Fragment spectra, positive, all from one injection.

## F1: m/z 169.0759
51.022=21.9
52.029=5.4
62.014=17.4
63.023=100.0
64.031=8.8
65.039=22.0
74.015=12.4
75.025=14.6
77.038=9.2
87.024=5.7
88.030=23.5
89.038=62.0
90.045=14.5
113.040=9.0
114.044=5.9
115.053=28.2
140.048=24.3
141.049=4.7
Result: Composition C11H9N2+; not identified further. Retention time: 1.6 min.
Peak assignments: m/z 140.048 C10H6N+; m/z 115.053 C9H7+; m/z 113.040 C9H5+; m/z 89.038 C7H5+; m/z 77.038 C6H5+; m/z 65.039 C5H5+; m/z 63.023 C5H3+; m/z 51.022 C4H3+

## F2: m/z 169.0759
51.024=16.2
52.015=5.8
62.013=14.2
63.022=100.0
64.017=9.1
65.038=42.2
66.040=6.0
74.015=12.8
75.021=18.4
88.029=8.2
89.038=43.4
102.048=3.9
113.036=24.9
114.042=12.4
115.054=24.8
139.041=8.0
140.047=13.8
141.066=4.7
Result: Composition C11H9N2+; not identified further. Retention time: 1.6 min.
Peak assignments: m/z 115.054 C9H7+; m/z 89.038 C7H5+; m/z 65.038 C5H5+; m/z 64.017 C4H2N+; m/z 63.022 C5H3+; m/z 51.024 C4H3+

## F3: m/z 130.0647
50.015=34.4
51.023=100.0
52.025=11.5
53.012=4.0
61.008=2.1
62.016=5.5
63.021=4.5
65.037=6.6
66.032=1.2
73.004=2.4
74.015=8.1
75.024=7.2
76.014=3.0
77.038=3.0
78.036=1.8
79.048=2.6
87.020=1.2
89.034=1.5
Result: Level 2: Quinoline | C9H7N | [M+H]+ | c1ccc2ncccc2c1. Retention time: 1.6 min.
Peak assignments: m/z 77.038 C6H5+ phenyl; m/z 63.021 C5H3+; m/z 51.023 C4H3+

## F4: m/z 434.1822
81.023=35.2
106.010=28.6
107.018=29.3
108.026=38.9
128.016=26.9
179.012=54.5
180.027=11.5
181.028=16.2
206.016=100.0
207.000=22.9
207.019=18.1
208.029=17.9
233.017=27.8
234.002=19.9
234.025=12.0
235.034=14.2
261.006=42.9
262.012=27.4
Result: Unassigned. Retention time: 1.5 min.

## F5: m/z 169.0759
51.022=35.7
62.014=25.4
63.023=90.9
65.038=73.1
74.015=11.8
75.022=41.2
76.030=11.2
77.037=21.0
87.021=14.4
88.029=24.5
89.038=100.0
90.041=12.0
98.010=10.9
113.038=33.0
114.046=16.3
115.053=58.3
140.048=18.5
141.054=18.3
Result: Composition C11H9N2+; not identified further. Retention time: 1.6 min.
Peak assignments: m/z 140.048 C10H6N+; m/z 115.053 C9H7+; m/z 113.038 C9H5+; m/z 89.038 C7H5+; m/z 77.037 C6H5+; m/z 65.038 C5H5+; m/z 63.023 C5H3+; m/z 51.022 C4H3+

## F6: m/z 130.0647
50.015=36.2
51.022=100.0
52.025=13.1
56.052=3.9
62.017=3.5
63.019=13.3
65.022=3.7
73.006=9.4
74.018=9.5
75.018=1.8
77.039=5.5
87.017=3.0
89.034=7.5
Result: Composition C9H8N+; not identified further. Another ion of the same compound would help confirm this. Retention time: 1.6 min.
Peak assignments: m/z 77.039 C6H5+; m/z 51.022 C4H3+

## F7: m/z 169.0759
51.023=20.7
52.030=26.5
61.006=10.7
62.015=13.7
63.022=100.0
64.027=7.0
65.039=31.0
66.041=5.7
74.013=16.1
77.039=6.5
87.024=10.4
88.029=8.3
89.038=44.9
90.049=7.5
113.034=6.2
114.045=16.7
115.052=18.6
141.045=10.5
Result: Composition C11H9N2+; not identified further. Retention time: 1.6 min.
Peak assignments: m/z 141.045 C9H5N2+; m/z 115.052 C9H7+; m/z 89.038 C7H5+; m/z 77.039 C6H5+; m/z 65.039 C5H5+; m/z 63.022 C5H3+; m/z 51.023 C4H3+

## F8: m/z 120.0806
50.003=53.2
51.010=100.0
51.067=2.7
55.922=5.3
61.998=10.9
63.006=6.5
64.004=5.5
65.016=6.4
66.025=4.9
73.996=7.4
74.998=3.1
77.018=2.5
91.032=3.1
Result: Composition C8H10N+; not identified further. Retention time: 1.5 min.
Peak assignments: m/z 50.003 C3N+

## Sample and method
Organism: Antarctic bacteria
Instrument: Agilent QTOF
Preparation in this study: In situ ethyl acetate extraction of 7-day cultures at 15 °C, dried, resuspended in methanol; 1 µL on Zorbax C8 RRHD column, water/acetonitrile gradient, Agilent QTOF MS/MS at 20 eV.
Medium: M2
Dataset: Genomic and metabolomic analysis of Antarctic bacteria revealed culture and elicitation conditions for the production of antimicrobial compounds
